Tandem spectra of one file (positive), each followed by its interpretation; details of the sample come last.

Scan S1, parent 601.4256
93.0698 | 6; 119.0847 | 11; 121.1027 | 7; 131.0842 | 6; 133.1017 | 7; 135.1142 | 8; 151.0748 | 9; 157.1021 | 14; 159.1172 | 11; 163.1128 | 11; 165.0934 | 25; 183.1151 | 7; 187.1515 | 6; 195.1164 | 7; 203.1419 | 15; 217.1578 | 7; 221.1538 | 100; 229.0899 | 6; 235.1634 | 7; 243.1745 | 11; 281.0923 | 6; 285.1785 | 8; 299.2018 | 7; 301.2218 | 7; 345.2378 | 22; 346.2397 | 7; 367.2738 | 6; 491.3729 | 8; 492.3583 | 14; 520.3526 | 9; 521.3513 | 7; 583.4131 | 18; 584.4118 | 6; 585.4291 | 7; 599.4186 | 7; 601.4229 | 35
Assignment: The ion is C40H57O4+. Likely class: Prenol lipids. (p = 0.97). RT 10.4 min.
Peaks: m/z 93.0698 C7H9+ | m/z 119.0847 C9H11+ | m/z 133.1017 C10H13+ | m/z 151.0748 C9H11O2+ | m/z 159.1172 C12H15+ | m/z 195.1164 C15H15+ | m/z 217.1578 C15H21O+ | m/z 221.1538 C14H21O2+ | m/z 243.1745 C17H23O+ | m/z 492.3583 C33H48O3+• | m/z 583.4131 C40H55O3+ (H2O lost)

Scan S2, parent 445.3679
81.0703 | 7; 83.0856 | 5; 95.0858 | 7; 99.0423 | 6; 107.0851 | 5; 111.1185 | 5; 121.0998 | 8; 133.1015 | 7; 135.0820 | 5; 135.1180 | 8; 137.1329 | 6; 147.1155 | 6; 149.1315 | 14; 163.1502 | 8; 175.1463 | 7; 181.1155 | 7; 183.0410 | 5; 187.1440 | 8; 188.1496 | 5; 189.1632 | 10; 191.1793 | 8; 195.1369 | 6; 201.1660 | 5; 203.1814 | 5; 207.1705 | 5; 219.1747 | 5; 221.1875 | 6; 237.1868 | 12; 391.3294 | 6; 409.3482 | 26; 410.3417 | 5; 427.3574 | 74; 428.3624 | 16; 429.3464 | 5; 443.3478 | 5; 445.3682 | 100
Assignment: The ion is C29H49O3+. (p = 0.99). RT 10.4 min.
Peaks: m/z 81.0703 C6H9+ | m/z 83.0856 C6H11+ | m/z 95.0858 C7H11+ | m/z 107.0851 C8H11+ | m/z 133.1015 C10H13+ | m/z 137.1329 C10H17+ | m/z 149.1315 C11H17+ | m/z 189.1632 C14H21+ | m/z 191.1793 C14H23+ | m/z 195.1369 C12H19O2+ | m/z 219.1747 C15H23O+ | m/z 427.3574 C29H47O2+ (H2O lost) | m/z 445.3682 C29H49O3+ (precursor)

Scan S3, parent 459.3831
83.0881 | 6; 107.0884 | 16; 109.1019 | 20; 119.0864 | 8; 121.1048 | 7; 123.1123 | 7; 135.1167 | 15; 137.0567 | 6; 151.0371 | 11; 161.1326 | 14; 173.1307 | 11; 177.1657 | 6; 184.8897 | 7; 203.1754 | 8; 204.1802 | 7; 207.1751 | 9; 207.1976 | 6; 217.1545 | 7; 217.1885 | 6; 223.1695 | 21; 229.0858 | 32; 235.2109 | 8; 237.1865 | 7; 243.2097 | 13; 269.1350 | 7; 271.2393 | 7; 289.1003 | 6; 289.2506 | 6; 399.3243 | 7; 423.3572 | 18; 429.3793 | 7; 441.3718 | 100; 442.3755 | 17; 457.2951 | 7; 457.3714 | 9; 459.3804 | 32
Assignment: The ion is C30H51O3+. (p = 0.99). RT 10.6 min.
Peaks: m/z 109.1019 C8H13+ | m/z 135.1167 C10H15+ | m/z 161.1326 C12H17+ | m/z 207.1751 C14H23O+ | m/z 223.1695 C14H23O2+ | m/z 243.2097 C18H27+ | m/z 399.3243 C27H43O2+ (C3H8O lost) | m/z 441.3718 C30H49O2+ (H2O lost) | m/z 459.3804 C30H51O3+ (precursor)

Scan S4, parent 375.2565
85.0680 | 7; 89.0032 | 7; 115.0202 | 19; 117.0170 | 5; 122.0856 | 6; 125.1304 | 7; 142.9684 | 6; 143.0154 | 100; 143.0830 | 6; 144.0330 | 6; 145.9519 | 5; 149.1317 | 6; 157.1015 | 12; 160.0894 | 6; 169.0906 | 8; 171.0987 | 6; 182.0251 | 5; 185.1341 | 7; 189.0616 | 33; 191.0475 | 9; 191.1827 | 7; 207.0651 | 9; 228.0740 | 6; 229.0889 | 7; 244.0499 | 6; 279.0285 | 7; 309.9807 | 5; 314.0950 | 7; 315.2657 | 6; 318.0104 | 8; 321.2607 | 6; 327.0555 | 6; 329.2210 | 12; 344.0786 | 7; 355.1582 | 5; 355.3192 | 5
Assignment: Unassigned. RT 10.7 min.

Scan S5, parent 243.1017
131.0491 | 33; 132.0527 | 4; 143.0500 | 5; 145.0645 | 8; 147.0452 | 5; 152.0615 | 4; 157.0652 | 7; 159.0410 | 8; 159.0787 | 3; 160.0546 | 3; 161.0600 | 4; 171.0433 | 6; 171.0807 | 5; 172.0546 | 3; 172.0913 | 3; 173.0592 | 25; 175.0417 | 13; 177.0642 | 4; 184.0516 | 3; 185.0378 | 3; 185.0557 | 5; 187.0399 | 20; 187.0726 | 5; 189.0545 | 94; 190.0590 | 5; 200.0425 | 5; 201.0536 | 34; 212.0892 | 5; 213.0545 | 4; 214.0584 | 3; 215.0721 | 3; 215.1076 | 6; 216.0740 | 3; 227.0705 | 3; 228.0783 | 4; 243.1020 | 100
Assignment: The ion is C15H15O3+. Likely class: Coumarins and derivatives. (p = 1.00). RT 10.9 min.
Peaks: m/z 131.0491 C9H7O+ | m/z 143.0500 C10H7O+ | m/z 145.0645 C10H9O+ (C5H6O2 lost) | m/z 157.0652 C11H9O+ (C4H6O2 lost) | m/z 171.0433 C11H7O2+ (C4H8O lost) | m/z 171.0807 C12H11O+ (C3H4O2 lost) | m/z 173.0592 C11H9O2+ (C4H6O lost) | m/z 189.0545 C11H9O3+ (C4H6 lost) | m/z 201.0536 C12H9O3+ (C3H6 lost) | m/z 213.0545 C13H9O3+ (C2H6 lost) | m/z 243.1020 C15H15O3+ (precursor)

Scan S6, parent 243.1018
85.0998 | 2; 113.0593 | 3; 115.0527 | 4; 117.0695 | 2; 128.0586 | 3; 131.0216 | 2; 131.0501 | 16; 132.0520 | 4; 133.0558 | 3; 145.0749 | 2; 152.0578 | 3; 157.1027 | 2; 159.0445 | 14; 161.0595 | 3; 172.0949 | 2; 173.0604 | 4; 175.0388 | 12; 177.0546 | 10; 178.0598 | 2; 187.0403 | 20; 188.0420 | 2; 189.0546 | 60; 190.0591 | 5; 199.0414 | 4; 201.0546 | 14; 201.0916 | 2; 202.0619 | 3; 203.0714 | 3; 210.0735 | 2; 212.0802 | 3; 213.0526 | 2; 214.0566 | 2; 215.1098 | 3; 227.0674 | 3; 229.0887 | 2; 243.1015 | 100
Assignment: The ion is C15H15O3+. Likely class: Coumarins and derivatives. (p = 1.00). RT 10.9 min.
Peaks: m/z 113.0593 C6H9O2+ | m/z 159.0445 C10H7O2+ (C5H8O lost) | m/z 161.0595 C10H9O2+ (C5H6O lost) | m/z 173.0604 C11H9O2+ (C4H6O lost) | m/z 175.0388 C10H7O3+ (C5H8 lost) | m/z 177.0546 C10H9O3+ (C5H6 lost) | m/z 189.0546 C11H9O3+ (C4H6 lost) | m/z 201.0546 C12H9O3+ (C3H6 lost) | m/z 243.1015 C15H15O3+ (precursor)

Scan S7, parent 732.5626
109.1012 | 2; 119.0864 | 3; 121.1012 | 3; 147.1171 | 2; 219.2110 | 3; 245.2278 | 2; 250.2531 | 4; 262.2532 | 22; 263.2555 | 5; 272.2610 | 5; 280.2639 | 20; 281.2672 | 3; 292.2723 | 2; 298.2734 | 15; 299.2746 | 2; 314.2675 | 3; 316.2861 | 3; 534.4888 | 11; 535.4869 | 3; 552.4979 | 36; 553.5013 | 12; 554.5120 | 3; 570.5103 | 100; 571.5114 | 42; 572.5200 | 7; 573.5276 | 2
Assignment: C40H78NO10+; most likely C40H77NO10 as [M+H]+. No structure assigned. Likely class: Sphingolipids. (p = 0.96). RT 11.0 min.
Peaks: m/z 250.2531 C17H32N+ | m/z 262.2532 C18H32N+ | m/z 280.2639 C18H34NO+ | m/z 298.2734 C18H36NO2+ | m/z 534.4888 C34H64NO3+ | m/z 552.4979 C34H66NO4+ | m/z 570.5103 C34H68NO5+

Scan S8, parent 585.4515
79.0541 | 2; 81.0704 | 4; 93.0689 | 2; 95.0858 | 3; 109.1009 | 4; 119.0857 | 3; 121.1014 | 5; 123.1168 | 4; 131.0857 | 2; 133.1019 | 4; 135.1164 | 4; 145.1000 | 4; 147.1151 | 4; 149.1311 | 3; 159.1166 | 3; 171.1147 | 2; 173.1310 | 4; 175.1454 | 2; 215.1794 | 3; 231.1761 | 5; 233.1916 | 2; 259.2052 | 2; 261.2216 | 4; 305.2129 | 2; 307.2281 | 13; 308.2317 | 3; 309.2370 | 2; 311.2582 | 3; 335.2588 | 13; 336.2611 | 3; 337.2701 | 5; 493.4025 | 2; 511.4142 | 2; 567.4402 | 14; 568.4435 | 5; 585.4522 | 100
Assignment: Ion formula probably C37H61O5+. RT 11.3 min.
Peaks: m/z 79.0541 C6H7+ | m/z 81.0704 C6H9+ | m/z 93.0689 C7H9+ | m/z 95.0858 C7H11+ | m/z 109.1009 C8H13+ | m/z 119.0857 C9H11+ | m/z 121.1014 C9H13+ | m/z 123.1168 C9H15+ | m/z 131.0857 C10H11+ | m/z 133.1019 C10H13+ | m/z 135.1164 C10H15+ | m/z 159.1166 C12H15+ | m/z 215.1794 C16H23+ | m/z 259.2052 C18H27O+ | m/z 261.2216 C18H29O+ | m/z 311.2582 C19H35O3+ | m/z 335.2588 C21H35O3+ | m/z 493.4025 C34H53O2+ (C3H8O3 lost) | m/z 511.4142 C34H55O3+ (C3H6O2 lost) | m/z 567.4402 C37H59O4+ (H2O lost) | m/z 585.4522 C37H61O5+ (precursor)

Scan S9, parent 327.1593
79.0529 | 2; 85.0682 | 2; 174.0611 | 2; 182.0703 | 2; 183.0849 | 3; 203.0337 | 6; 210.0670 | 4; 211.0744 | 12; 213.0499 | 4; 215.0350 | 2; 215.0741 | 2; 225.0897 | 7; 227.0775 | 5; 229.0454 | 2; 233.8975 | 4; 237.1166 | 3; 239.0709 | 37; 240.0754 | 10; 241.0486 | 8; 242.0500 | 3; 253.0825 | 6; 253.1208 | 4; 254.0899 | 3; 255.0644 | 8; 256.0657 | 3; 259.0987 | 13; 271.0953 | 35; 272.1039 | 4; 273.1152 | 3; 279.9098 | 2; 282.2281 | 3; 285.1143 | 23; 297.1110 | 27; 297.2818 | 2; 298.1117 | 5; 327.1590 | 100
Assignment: C20H23O4+; most likely C20H22O4 as [M+H]+. No structure assigned. (p = 0.95). RT 11.3 min.
Possible structures for C20H22O4 [M+H]+ (probability): Dentatin, C=CC(C)(C)c1c2c(c(OC)c3ccc(=O)oc13)C=CC(C)(C)O2 (0.29) | C=CC(C)(C)c1c(OC)c2c(c3ccc(=O)oc13)OC(C)(C)C=C2 (0.17) | something else (0.54)
Peaks: m/z 203.0337 C11H7O4+ | m/z 211.0744 C14H11O2+ | m/z 239.0709 C15H11O3+ (C5H12O lost) | m/z 241.0486 C14H9O4+ (C6H14 lost) | m/z 255.0644 C15H11O4+ (C5H12 lost) | m/z 271.0953 C16H15O4+ (C4H8 lost) | m/z 272.1039 C16H16O4+• | m/z 297.1110 C18H17O4+ (C2H6 lost) | m/z 327.1590 C20H23O4+ (precursor)

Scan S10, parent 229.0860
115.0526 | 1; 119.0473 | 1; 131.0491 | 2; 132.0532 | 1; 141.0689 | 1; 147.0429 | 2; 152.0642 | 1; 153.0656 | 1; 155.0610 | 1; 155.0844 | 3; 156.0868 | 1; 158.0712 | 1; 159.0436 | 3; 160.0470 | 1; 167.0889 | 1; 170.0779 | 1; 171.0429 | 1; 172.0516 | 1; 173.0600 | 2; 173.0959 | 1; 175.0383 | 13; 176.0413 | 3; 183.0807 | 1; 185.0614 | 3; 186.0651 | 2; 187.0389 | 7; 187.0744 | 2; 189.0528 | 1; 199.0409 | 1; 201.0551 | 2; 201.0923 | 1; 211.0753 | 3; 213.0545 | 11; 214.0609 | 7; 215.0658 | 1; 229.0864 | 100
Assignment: C14H13O3+; most likely C14H12O3 as [M+H]+. No structure assigned. (p = 0.96). RT 11.5 min.
Possible structures for C14H12O3 [M+H]+ (probability): Seselin, CC1(C)C=Cc2c(ccc3ccc(=O)oc23)O1 (0.19) | Xanthyletin, CC1(C)C=Cc2cc3ccc(=O)oc3cc2O1 (0.11) | something else (0.70)
Peaks: m/z 131.0491 C9H7O+ (C5H6O2 lost) | m/z 141.0689 C11H9+ (C3H4O3 lost) | m/z 155.0844 C12H11+ (C2H2O3 lost) | m/z 159.0436 C10H7O2+ (C4H6O lost) | m/z 173.0600 C11H9O2+ (C3H4O lost) | m/z 173.0959 C12H13O+ (C2O2 lost) | m/z 175.0383 C10H7O3+ (C4H6 lost) | m/z 183.0807 C13H11O+ (CH2O2 lost) | m/z 187.0389 C11H7O3+ (C3H6 lost) | m/z 187.0744 C12H11O2+ (C2H2O lost) | m/z 201.0551 C12H9O3+ (C2H4 lost) | m/z 211.0753 C14H11O2+ (H2O lost) | m/z 213.0545 C13H9O3+ (CH4 lost) | m/z 229.0864 C14H13O3+ (precursor)

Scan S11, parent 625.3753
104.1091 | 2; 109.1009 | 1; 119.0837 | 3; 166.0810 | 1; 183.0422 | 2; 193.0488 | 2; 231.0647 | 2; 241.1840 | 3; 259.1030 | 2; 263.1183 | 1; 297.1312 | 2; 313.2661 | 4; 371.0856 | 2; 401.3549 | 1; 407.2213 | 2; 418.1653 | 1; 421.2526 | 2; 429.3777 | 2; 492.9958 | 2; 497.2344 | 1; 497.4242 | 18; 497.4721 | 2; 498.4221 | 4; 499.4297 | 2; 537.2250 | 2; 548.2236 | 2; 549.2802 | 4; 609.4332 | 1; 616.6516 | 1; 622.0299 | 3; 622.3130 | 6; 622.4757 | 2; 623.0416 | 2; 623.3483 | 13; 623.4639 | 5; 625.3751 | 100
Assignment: Unassigned. RT 11.7 min.

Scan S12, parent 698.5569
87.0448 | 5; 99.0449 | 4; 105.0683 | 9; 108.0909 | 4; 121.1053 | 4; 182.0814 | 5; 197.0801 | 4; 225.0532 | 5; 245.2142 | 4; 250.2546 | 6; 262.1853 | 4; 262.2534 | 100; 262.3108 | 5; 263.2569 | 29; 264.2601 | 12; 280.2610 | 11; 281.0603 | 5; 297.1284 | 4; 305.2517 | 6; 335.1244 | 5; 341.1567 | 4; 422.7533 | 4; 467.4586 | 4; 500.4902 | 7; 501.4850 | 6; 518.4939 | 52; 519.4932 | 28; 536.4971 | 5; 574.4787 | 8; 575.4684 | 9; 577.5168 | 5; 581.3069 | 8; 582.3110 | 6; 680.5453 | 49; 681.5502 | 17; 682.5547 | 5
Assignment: C40H76NO8+; most likely C40H75NO8 as [M+H]+. No structure assigned. Likely class: Sphingolipids. (p = 0.93). RT 11.8 min.
Peaks: m/z 87.0448 C4H7O2+ | m/z 182.0814 C9H12NO3+ | m/z 262.2534 C18H32N+ | m/z 518.4939 C34H64NO2+ | m/z 519.4932 C38H63+ | m/z 577.5168 C37H69O4+ | m/z 680.5453 C40H74NO7+ (H2O lost)

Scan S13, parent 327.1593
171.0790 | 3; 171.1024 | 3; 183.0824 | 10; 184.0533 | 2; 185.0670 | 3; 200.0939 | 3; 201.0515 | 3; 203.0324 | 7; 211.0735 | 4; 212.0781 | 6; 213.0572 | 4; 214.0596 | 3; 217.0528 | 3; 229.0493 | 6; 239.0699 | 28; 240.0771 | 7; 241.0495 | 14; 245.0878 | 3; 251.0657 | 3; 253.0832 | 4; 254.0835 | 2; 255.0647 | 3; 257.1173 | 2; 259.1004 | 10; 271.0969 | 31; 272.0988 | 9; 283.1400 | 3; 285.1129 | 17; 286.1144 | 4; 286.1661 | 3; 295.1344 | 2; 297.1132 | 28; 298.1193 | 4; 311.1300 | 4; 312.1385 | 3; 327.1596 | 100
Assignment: C20H23O4+; most likely C20H22O4 as [M+H]+. No structure assigned. (p = 0.96). RT 11.9 min.
Possible structures for C20H22O4 [M+H]+ (probability): Dentatin, C=CC(C)(C)c1c2c(c(OC)c3ccc(=O)oc13)C=CC(C)(C)O2 (0.29) | C=CC(C)(C)c1c(OC)c2c(c3ccc(=O)oc13)OC(C)(C)C=C2 (0.17) | something else (0.54)
Peaks: m/z 229.0493 C13H9O4+ (C7H14 lost) | m/z 239.0699 C15H11O3+ (C5H12O lost) | m/z 240.0771 C15H12O3+• | m/z 241.0495 C14H9O4+ (C6H14 lost) | m/z 255.0647 C15H11O4+ (C5H12 lost) | m/z 257.1173 C16H17O3+ (C4H6O lost) | m/z 271.0969 C16H15O4+ (C4H8 lost) | m/z 285.1129 C17H17O4+ (C3H6 lost) | m/z 327.1596 C20H23O4+ (precursor)

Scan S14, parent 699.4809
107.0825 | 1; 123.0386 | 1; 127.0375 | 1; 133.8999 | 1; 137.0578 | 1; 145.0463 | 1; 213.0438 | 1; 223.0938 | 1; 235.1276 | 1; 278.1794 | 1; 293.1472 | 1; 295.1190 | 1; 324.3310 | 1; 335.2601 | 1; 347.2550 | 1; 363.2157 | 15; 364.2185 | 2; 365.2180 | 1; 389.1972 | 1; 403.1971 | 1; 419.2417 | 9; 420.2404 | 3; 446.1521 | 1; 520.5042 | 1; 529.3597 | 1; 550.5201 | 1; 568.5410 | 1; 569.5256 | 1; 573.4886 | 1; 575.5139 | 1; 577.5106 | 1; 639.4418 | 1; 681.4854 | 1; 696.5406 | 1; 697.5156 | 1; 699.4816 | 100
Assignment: The ion is C40H68NaO8+. (p = 0.93). RT 12.1 min.
Peaks: m/z 137.0578 C6H10NaO2+ | m/z 145.0463 C4H10NaO4+ | m/z 223.0938 C10H16NaO4+ | m/z 347.2550 C20H36NaO3+ | m/z 363.2157 C21H31O5+ | m/z 419.2417 C24H35O6+ | m/z 573.4886 C37H65O4+ | m/z 699.4816 C40H68NaO8+ (precursor)

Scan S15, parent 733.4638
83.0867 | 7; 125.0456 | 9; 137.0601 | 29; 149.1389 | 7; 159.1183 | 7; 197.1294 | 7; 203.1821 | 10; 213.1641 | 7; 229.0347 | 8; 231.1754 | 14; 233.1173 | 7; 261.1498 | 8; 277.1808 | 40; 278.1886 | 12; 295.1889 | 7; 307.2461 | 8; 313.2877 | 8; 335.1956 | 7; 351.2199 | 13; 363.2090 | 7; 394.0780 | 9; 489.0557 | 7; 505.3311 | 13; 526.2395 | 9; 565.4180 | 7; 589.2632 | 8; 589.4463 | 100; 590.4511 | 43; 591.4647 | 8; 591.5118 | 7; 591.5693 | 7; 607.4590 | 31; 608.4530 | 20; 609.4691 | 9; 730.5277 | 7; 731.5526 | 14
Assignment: No confident match or formula. RT 12.2 min.

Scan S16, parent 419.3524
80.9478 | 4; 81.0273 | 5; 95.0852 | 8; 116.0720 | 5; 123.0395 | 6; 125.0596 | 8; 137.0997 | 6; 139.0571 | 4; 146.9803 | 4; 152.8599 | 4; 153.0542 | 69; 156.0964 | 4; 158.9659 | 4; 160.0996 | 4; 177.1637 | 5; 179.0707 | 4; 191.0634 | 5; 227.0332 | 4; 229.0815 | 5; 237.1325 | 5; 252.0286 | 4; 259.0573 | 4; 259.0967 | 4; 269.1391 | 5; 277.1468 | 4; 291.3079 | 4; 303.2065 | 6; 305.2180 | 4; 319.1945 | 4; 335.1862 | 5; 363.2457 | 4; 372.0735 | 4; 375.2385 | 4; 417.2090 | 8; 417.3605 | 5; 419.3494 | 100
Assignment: The ion is C27H47O3+. Likely class: Prenol lipids. (p = 0.93). RT 12.3 min.
Peaks: m/z 95.0852 C7H11+ | m/z 125.0596 C7H9O2+ | m/z 153.0542 C8H9O3+ | m/z 177.1637 C13H21+ | m/z 179.0707 C10H11O3+ | m/z 419.3494 C27H47O3+ (precursor)

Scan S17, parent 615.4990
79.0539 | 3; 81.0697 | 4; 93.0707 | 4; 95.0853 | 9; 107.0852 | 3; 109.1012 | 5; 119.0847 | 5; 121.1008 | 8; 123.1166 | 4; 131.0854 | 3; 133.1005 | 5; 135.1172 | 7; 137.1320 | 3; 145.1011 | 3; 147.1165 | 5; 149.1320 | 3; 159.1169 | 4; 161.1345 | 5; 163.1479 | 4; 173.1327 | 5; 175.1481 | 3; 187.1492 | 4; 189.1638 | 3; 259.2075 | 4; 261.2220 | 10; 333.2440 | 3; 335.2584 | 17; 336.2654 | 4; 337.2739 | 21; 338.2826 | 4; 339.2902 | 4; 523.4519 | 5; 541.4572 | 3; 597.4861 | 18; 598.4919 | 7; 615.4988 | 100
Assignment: The ion is C39H67O5+. Likely class: Glycerolipids. (p = 1.00). RT 12.4 min.
Peaks: m/z 79.0539 C6H7+ | m/z 81.0697 C6H9+ | m/z 93.0707 C7H9+ | m/z 95.0853 C7H11+ | m/z 107.0852 C8H11+ | m/z 109.1012 C8H13+ | m/z 119.0847 C9H11+ | m/z 121.1008 C9H13+ | m/z 123.1166 C9H15+ | m/z 131.0854 C10H11+ | m/z 133.1005 C10H13+ | m/z 135.1172 C10H15+ | m/z 137.1320 C10H17+ | m/z 145.1011 C11H13+ | m/z 147.1165 C11H15+ | m/z 149.1320 C11H17+ | m/z 159.1169 C12H15+ | m/z 163.1479 C12H19+ | m/z 173.1327 C13H17+ | m/z 175.1481 C13H19+ | m/z 189.1638 C14H21+ | m/z 261.2220 C18H29O+ | m/z 335.2584 C21H35O3+ | m/z 336.2654 C21H36O3+• | m/z 337.2739 C21H37O3+ | m/z 339.2902 C21H39O3+ | m/z 523.4519 C36H59O2+ (C3H8O3 lost) | m/z 597.4861 C39H65O4+ (H2O lost) | m/z 615.4988 C39H67O5+ (precursor)

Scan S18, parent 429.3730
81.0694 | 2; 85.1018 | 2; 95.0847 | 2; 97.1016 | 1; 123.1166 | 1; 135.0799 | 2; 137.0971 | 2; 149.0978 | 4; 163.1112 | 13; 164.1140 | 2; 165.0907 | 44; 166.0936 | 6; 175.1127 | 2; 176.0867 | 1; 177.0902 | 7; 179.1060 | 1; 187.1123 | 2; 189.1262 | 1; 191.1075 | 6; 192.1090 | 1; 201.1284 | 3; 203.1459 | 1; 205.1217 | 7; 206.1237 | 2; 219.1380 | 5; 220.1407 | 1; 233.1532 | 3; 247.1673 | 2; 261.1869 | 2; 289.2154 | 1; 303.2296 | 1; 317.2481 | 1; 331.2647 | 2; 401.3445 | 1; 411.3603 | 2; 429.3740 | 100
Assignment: The ion is C29H49O2+. Likely class: Prenol lipids. (p = 0.98). RT 12.4 min.
Possible structures for C29H48O2 [M+H]+ (probability): Cc1c(C)c2c(c(C)c1O)CCC(C)(C=CCC(C)CCCC(C)CCCC(C)C)O2 (0.26) | something else (0.74)
Peaks: m/z 85.1018 C6H13+ | m/z 95.0847 C7H11+ | m/z 135.0799 C9H11O+ | m/z 163.1112 C11H15O+ | m/z 165.0907 C10H13O2+ | m/z 177.0902 C11H13O2+ | m/z 187.1123 C13H15O+ | m/z 191.1075 C12H15O2+ | m/z 205.1217 C13H17O2+ | m/z 219.1380 C14H19O2+ | m/z 233.1532 C15H21O2+ | m/z 411.3603 C29H47O+ (H2O lost) | m/z 429.3740 C29H49O2+ (precursor)

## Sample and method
Sample origin: Citrus sinensis
Acquired on: maXis 4G
Preparation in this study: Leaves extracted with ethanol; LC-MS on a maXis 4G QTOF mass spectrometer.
Method: maXis 4G LC-MS
Extract: ethanol
Material: leaf
Dataset: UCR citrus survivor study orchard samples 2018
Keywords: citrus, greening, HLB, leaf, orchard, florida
